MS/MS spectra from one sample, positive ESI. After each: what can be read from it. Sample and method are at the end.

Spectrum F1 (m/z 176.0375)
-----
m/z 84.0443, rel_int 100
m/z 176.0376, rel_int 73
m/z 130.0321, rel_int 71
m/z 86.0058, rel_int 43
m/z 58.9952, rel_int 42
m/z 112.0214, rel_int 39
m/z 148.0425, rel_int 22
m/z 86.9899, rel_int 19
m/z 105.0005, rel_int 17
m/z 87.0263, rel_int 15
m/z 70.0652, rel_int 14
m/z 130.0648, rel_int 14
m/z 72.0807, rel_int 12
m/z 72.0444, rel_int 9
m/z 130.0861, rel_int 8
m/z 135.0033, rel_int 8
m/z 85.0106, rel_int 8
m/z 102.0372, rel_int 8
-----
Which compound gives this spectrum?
The ion is C6H10NO3S+. Likely class: Carboxylic acids and derivatives. RT = 0.8 min.
Peak assignments: 58.9952: C2H3S+; 70.0652: C4H8N+; 72.0444: C3H6NO+; 72.0807: C4H10N+; 84.0443: C4H6NO+; 85.0106: C4H5S+; 86.0058: C3H4NS+; 86.9899: C3H3OS+; 87.0263: C4H7S+; 102.0372: C4H8NS+; 105.0005: C3H5O2S+; 112.0214: C5H6NS+; 130.0321: C5H8NOS+; 148.0425: C5H10NO2S+; 176.0376: C6H10NO3S+ precursor

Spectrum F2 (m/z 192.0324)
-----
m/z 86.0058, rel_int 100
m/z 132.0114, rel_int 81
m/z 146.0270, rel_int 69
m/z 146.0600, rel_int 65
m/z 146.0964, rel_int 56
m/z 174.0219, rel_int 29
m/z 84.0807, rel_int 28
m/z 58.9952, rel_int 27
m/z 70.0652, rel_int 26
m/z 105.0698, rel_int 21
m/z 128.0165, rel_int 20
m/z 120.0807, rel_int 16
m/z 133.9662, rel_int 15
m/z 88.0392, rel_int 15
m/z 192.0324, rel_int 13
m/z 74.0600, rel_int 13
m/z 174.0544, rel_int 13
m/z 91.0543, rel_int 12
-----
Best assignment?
C6H10NO4S+; most likely C6H9NO4S as [M+H]+. No structure assigned. Likely class: Carboxylic acids and derivatives. RT = 1.0 min.
Chance of each structure for C6H9NO4S [M+H]+: 0.39 2-(carboxymethyl)-1,3-thiazolidine-4-carboxylic acid, O=C(O)CC1NC(C(=O)O)CS1; 0.20 2-methyl-1,3-thiazolidine-2,4-dicarboxylic acid, CC1(C(=O)O)NC(C(=O)O)CS1; 0.06 thiomorpholine-3,5-dicarboxylic acid, O=C(O)C1CSCC(C(=O)O)N1; 0.35 something else
Peak assignments: 58.9952: C2H3S+; 70.0652: C4H8N+; 74.0600: C3H8NO+; 84.0807: C5H10N+; 86.0058: C3H4NS+; 88.0392: C3H6NO2+; 128.0165: C5H6NOS+; 132.0114: C4H6NO2S+; 146.0270: C5H8NO2S+; 174.0219: C6H8NO3S+; 192.0324: C6H10NO4S+ precursor

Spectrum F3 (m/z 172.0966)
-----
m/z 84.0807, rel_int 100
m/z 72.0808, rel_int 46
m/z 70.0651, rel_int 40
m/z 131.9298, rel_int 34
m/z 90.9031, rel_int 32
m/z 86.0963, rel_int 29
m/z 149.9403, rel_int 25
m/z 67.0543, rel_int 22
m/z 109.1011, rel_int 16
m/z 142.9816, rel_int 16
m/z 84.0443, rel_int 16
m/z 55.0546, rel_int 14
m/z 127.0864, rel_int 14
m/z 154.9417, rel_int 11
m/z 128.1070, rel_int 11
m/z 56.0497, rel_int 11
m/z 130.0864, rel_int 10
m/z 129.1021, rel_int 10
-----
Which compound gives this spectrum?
The ion is C8H14NO3+. RT = 1.0 min.
Peak assignments: 55.0546: C4H7+; 56.0497: C3H6N+; 67.0543: C5H7+; 70.0651: C4H8N+; 72.0808: C4H10N+; 84.0443: C4H6NO+; 84.0807: C5H10N+; 86.0963: C5H12N+; 128.1070: C7H14NO+; 130.0864: C6H12NO2+

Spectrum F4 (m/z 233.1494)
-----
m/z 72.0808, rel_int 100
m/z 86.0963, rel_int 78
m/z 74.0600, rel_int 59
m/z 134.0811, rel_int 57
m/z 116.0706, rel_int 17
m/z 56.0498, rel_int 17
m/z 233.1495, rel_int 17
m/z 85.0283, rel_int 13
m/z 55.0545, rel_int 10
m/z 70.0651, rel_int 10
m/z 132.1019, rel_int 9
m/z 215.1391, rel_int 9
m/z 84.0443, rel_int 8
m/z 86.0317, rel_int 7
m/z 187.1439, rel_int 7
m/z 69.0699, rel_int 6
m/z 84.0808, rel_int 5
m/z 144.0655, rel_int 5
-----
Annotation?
C10H21N2O4+; most likely C10H20N2O4 as [M+H]+. No structure assigned. Likely class: Carboxylic acids and derivatives. RT = 0.8 min.
Chance of each structure for C10H20N2O4 [M+H]+: 0.30 Thr-Ile, CCC(C)C(NC(=O)C(N)C(C)O)C(=O)O; 0.07 Threonylleucine, CC(C)CC(NC(=O)C(N)C(C)O)C(=O)O; 0.63 something else
Peak assignments: 55.0545: C4H7+; 56.0498: C3H6N+; 69.0699: C5H9+; 70.0651: C4H8N+; 72.0808: C4H10N+; 74.0600: C3H8NO+; 84.0443: C4H6NO+; 84.0808: C5H10N+; 85.0283: C4H5O2+; 86.0963: C5H12N+; 116.0706: C5H10NO2+; 132.1019: C6H14NO2+; 134.0811: C5H12NO3+; 144.0655: C6H10NO3+; 187.1439: C9H19N2O2+; 215.1391: C10H19N2O3+; 233.1495: C10H21N2O4+ precursor

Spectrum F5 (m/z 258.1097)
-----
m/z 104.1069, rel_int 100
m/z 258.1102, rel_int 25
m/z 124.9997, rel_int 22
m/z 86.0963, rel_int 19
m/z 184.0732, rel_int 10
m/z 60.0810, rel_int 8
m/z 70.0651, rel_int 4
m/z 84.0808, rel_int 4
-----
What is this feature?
Unassigned. RT = 0.6 min

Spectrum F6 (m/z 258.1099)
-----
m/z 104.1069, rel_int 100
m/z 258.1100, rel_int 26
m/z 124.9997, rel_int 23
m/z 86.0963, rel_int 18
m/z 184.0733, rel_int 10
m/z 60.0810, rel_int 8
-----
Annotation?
Unassigned. RT = 0.4 min

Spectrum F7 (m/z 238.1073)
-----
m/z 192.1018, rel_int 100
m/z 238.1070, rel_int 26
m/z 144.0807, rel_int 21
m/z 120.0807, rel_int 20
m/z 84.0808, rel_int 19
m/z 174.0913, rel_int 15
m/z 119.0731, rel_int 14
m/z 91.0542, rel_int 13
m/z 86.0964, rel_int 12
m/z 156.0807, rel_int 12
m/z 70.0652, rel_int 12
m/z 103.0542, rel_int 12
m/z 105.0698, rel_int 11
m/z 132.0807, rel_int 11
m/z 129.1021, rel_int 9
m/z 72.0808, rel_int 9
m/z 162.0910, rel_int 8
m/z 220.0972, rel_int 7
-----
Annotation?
C12H16NO4+; most likely C12H15NO4 as [M+H]+. No structure assigned. Likely class: Carboxylic acids and derivatives. RT = 0.7 min.
Chance of each structure for C12H15NO4 [M+H]+: 0.12 O=CC(CO)NC(Cc1ccccc1)C(=O)O (in silico); 0.88 something else
Peak assignments: 70.0652: C4H8N+; 72.0808: C4H10N+; 84.0808: C5H10N+; 86.0964: C5H12N+; 91.0542: C7H7+; 103.0542: C8H7+; 105.0698: C8H9+; 119.0731: C8H9N+•; 120.0807: C8H10N+; 132.0807: C9H10N+; 144.0807: C10H10N+; 156.0807: C11H10N+; 162.0910: C10H12NO+; 174.0913: C11H12NO+; 192.1018: C11H14NO2+; 220.0972: C12H14NO3+; 238.1070: C12H16NO4+ precursor

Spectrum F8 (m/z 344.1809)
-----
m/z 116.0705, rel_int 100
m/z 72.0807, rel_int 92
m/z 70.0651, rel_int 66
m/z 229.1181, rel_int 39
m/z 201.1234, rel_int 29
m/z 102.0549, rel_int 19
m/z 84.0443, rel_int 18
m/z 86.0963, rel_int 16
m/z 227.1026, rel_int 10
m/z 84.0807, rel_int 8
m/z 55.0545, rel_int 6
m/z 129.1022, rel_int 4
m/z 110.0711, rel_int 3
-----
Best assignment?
C15H26N3O6+; most likely C15H25N3O6 as [M+H]+. No structure assigned. Likely class: Carboxylic acids and derivatives. RT = 1.1 min.
Chance of each structure for C15H25N3O6 [M+H]+: 0.38 Val-Glu-Pro, CC(C)C(N)C(=O)NC(CCC(=O)O)C(=O)N1CCCC1C(=O)O; 0.11 Glu-Val-Pro, CC(C)C(NC(=O)C(N)CCC(=O)O)C(=O)N1CCCC1C(=O)O; 0.51 something else
Peak assignments: 55.0545: C4H7+; 70.0651: C4H8N+; 72.0807: C4H10N+; 84.0443: C4H6NO+; 84.0807: C5H10N+; 86.0963: C5H12N+; 102.0549: C4H8NO2+; 116.0705: C5H10NO2+; 201.1234: C9H17N2O3+; 227.1026: C10H15N2O4+; 229.1181: C10H17N2O4+

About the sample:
Species: Mus musculus
Mass spectrometer: Q Exactive
Study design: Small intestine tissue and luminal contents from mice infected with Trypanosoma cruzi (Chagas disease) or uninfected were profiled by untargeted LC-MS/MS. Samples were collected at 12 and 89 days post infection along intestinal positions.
Setting: jejunum
Health: Chagas disease
Method: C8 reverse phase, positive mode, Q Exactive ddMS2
Material: small intestine tissue
Treatment: Trypanosoma cruzi infection
Time: 12 days post infection
Distance from anus: 35 cm
Dataset: Mice GIMap Small-Intestine Positive
